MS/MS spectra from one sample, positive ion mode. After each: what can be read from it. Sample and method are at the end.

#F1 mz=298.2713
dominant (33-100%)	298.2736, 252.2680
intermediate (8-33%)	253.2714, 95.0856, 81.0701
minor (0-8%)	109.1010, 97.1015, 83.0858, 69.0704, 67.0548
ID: Ion C18H36NO2+, likely [M+H]+ of C18H35NO2; structure open. Elutes at 11.0 min.
Candidates for C18H35NO2 [M+H]+, with the chance of each: 2-aminooctadec-9-enoic acid, CCCCCCCCC=CCCCCCCC(N)C(=O)O (0.41); 6-dodecylpiperidine-2-carboxylic acid, CCCCCCCCCCCCC1CCCC(C(=O)O)N1 (0.06); none of these (0.53)

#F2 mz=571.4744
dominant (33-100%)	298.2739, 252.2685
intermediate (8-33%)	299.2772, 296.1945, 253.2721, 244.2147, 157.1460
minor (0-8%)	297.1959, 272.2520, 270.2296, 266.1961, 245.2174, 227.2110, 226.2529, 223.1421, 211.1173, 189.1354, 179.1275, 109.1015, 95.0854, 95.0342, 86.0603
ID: No annotation. Elutes at 11.0 min.

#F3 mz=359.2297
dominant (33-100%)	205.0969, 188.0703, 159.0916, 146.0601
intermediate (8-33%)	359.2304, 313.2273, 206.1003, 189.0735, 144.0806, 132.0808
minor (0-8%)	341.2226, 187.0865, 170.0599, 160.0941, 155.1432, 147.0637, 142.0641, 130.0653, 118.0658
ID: C10:0 N-Acyl Tryptophan, C21H30N2O3, [M+H]+, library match (level 2). SMILES CCCCCCCCCC(=O)NC(Cc1c[nH]c2ccccc12)C(=O)O. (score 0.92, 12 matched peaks). Elutes at 11.1 min.

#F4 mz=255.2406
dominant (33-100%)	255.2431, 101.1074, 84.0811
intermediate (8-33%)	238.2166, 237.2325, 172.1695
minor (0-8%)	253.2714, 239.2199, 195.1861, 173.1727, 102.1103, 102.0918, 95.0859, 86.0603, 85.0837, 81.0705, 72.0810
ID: Ion C15H31N2O+, likely [M+H]+ of C15H30N2O; structure open. Elutes at 11.1 min.

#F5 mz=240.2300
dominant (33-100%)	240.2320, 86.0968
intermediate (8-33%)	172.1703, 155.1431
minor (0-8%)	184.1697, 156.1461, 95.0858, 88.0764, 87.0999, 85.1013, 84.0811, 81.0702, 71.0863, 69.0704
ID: Ion formula C15H30NO+; adduct and structure open. Likely class: Fatty Acyls. Elutes at 11.1 min.
Candidates for C15H31NO2 [M+H-H2O]+, with the chance of each: N-(4-hydroxypentyl)decanamide, CCCCCCCCCC(=O)NCCCC(C)O (0.14); N-(3-hydroxypentyl)decanamide, CCCCCCCCCC(=O)NCCC(O)CC (0.03); none of these (0.83)

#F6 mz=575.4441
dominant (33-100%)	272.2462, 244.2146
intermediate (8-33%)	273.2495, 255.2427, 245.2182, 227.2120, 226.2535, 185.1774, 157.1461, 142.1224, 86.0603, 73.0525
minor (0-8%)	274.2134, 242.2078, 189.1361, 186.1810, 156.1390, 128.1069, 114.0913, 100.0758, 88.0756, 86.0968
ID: No confident match or formula. Elutes at 11.1 min.

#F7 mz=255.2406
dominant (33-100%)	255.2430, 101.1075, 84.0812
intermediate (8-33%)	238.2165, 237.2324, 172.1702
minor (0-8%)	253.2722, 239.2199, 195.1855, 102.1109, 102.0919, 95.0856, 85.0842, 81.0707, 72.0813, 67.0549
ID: Peaks explained: 238.2165 C15H28NO+, 101.1075 C5H13N2+, 84.0812 C5H10N+. Ion formula C15H31N2O+; adduct and structure open. Elutes at 11.1 min.

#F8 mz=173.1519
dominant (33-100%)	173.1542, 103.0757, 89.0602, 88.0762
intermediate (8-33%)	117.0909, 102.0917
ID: Main product ions: 117.0909 C6H13O2+, 103.0757 C5H11O2+. Ion C10H21O2+, likely [M+H]+ of C10H20O2; structure open. Likely class: Fatty Acyls. Elutes at 11.2 min.
Candidates for C10H20O2 [M+H]+, with the chance of each: Methyl nonanoate, CCCCCCCCC(=O)OC (0.44); Capric acid, CCCCCCCCCC(=O)O (0.17); none of these (0.39)

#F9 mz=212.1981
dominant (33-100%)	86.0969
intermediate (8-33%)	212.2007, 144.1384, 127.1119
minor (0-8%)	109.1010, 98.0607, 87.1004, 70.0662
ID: Ion formula C13H26NO+; adduct and structure open. Elutes at 11.3 min.
Candidates for C13H27NO2 [M+H-H2O]+, with the chance of each: N-(4-hydroxypentyl)octanamide, CCCCCCCC(=O)NCCCC(C)O (0.07); N-(2-hydroxy-2-methylbutyl)octanamide, CCCCCCCC(=O)NCC(C)(O)CC (0.03); none of these (0.90)

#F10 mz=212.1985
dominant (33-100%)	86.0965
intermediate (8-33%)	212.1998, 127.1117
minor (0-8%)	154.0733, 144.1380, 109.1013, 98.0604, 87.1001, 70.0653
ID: Ion formula C13H26NO+; adduct and structure open. Elutes at 11.3 min.
Candidates for C13H27NO2 [M+H-H2O]+, with the chance of each: N-(4-hydroxypentyl)octanamide, CCCCCCCC(=O)NCCCC(C)O (0.07); N-(2-hydroxy-2-methylbutyl)octanamide, CCCCCCCC(=O)NCC(C)(O)CC (0.03); none of these (0.90)

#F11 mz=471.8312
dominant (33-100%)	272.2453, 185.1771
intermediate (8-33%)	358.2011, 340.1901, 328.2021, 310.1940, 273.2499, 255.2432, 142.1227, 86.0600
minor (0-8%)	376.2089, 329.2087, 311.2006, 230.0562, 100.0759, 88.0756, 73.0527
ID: No confident match or formula. Elutes at 11.3 min.

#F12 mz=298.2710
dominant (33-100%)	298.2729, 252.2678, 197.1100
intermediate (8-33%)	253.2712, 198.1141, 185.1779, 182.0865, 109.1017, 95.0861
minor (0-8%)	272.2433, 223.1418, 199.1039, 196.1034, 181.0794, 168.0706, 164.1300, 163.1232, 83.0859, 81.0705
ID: Ion C18H36NO2+, likely [M+H]+ of C18H35NO2; structure open. Elutes at 11.3 min.
Candidates for C18H35NO2 [M+H]+, with the chance of each: 2-aminooctadec-9-enoic acid, CCCCCCCCC=CCCCCCCC(N)C(=O)O (0.10); CCCCCCCCCCCCNC1(C(=O)O)CCCC1 (0.07); azacyclooctadecane-2-carboxylic acid, O=C(O)C1CCCCCCCCCCCCCCCCN1 (0.05); CCCCCCCCCCCCCN1CCCC1C(=O)O (0.05); 6-dodecylpiperidine-2-carboxylic acid, CCCCCCCCCCCCC1CCCC(C(=O)O)N1 (0.04); none of these (0.69)

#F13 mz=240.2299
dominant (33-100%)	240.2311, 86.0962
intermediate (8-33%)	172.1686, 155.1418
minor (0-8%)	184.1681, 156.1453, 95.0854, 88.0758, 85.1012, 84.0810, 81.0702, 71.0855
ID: Ion formula C15H30NO+; adduct and structure open. Likely class: Fatty Acyls. Elutes at 11.3 min.
Candidates for C15H31NO2 [M+H-H2O]+, with the chance of each: N-(4-hydroxypentyl)decanamide, CCCCCCCCCC(=O)NCCCC(C)O (0.14); N-(3-hydroxypentyl)decanamide, CCCCCCCCCC(=O)NCCC(O)CC (0.03); none of these (0.83)

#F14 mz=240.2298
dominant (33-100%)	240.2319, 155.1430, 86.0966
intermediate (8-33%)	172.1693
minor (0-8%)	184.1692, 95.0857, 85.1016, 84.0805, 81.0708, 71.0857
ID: Ion formula C15H30NO+; adduct and structure open. Likely class: Fatty Acyls. Elutes at 11.3 min.
Candidates for C15H31NO2 [M+H-H2O]+, with the chance of each: N-(4-hydroxypentyl)decanamide, CCCCCCCCCC(=O)NCCCC(C)O (0.14); N-(3-hydroxypentyl)decanamide, CCCCCCCCCC(=O)NCCC(O)CC (0.03); none of these (0.83)

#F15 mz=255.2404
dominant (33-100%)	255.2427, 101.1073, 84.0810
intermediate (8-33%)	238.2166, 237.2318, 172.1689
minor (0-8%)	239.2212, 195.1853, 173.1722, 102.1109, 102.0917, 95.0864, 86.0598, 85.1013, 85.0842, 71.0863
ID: Ion C15H31N2O+, likely [M+H]+ of C15H30N2O; structure open. Elutes at 11.4 min.

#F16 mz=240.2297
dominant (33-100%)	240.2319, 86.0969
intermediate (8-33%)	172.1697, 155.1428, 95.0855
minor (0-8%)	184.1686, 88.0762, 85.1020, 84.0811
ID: Ion formula C15H30NO+; adduct and structure open. Likely class: Fatty Acyls. Elutes at 11.4 min.
Candidates for C15H31NO2 [M+H-H2O]+, with the chance of each: N-(4-hydroxypentyl)decanamide, CCCCCCCCCC(=O)NCCCC(C)O (0.14); N-(3-hydroxypentyl)decanamide, CCCCCCCCCC(=O)NCCC(O)CC (0.03); none of these (0.83)

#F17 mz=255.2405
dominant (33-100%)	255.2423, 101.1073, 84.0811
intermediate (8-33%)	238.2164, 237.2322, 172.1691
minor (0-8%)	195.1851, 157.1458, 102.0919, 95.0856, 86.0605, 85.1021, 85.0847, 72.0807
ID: Peaks explained: 101.1073 C5H13N2+, 84.0811 C5H10N+. Ion C15H31N2O+, likely [M+H]+ of C15H30N2O; structure open. Elutes at 11.4 min.

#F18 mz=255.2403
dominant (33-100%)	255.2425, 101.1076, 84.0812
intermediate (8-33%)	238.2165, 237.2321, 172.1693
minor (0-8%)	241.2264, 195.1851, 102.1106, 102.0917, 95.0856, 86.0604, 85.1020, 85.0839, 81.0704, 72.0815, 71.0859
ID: Ion C15H31N2O+, likely [M+H]+ of C15H30N2O; structure open. Elutes at 11.4 min.

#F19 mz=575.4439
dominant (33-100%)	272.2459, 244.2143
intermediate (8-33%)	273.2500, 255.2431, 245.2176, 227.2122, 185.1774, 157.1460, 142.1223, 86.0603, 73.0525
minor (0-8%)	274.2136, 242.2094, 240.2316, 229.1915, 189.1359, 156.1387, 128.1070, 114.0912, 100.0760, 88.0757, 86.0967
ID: No confident match or formula. Elutes at 11.5 min.

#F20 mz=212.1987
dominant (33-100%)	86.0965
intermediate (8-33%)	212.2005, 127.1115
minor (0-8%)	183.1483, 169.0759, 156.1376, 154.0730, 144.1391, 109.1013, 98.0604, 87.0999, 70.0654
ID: Peaks explained: 127.1115 C8H15O+, 86.0965 C5H12N+, 70.0654 C4H8N+. Ion formula C13H26NO+; adduct and structure open. Elutes at 11.6 min.
Candidates for C13H27NO2 [M+H-H2O]+, with the chance of each: N-(4-hydroxypentyl)octanamide, CCCCCCCC(=O)NCCCC(C)O (0.07); N-(2-hydroxy-2-methylbutyl)octanamide, CCCCCCCC(=O)NCC(C)(O)CC (0.03); none of these (0.90)

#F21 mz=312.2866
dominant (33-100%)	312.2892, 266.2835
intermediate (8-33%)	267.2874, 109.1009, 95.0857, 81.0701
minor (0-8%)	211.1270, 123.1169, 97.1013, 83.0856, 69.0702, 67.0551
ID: Ion C19H38NO2+, likely [M+H]+ of C19H37NO2; structure open. Elutes at 11.6 min.

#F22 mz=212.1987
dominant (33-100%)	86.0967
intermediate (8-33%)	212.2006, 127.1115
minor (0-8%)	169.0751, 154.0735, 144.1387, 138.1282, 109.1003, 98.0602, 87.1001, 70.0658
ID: Peaks explained: 127.1115 C8H15O+, 98.0602 C5H8NO+, 86.0967 C5H12N+, 70.0658 C4H8N+. Ion formula C13H26NO+; adduct and structure open. Elutes at 11.6 min.
Candidates for C13H27NO2 [M+H-H2O]+, with the chance of each: N-(4-hydroxypentyl)octanamide, CCCCCCCC(=O)NCCCC(C)O (0.07); N-(2-hydroxy-2-methylbutyl)octanamide, CCCCCCCC(=O)NCC(C)(O)CC (0.03); none of these (0.90)

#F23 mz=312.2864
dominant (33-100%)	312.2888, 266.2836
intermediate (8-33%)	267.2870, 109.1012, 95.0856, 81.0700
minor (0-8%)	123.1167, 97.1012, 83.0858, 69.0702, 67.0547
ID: Ion C19H38NO2+, likely [M+H]+ of C19H37NO2; structure open. Likely class: Carboxylic acids and derivatives. Elutes at 11.6 min.

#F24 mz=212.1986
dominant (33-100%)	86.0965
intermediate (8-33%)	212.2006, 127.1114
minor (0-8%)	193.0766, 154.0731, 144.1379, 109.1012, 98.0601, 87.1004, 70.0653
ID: Peaks explained: 127.1114 C8H15O+, 98.0601 C5H8NO+, 86.0965 C5H12N+. Ion formula C13H26NO+; adduct and structure open. Elutes at 11.6 min.
Candidates for C13H27NO2 [M+H-H2O]+, with the chance of each: N-(4-hydroxypentyl)octanamide, CCCCCCCC(=O)NCCCC(C)O (0.07); N-(2-hydroxy-2-methylbutyl)octanamide, CCCCCCCC(=O)NCC(C)(O)CC (0.03); none of these (0.90)

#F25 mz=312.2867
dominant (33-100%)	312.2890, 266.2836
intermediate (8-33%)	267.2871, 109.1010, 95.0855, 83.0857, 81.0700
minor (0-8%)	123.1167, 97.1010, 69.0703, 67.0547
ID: Ion C19H38NO2+, likely [M+H]+ of C19H37NO2; structure open. Likely class: Carboxylic acids and derivatives. Elutes at 11.9 min.

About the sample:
Sample origin: Burkholderia
Acquired on: impact
Strain: Burkholderia cenocepacia K56-2
Time: 48 h
Extract: ethyl acetate
Medium: LB
Data set: Burkholderia trimethoprim LB
Keywords: Burkholderia, Trimethoprim
Repository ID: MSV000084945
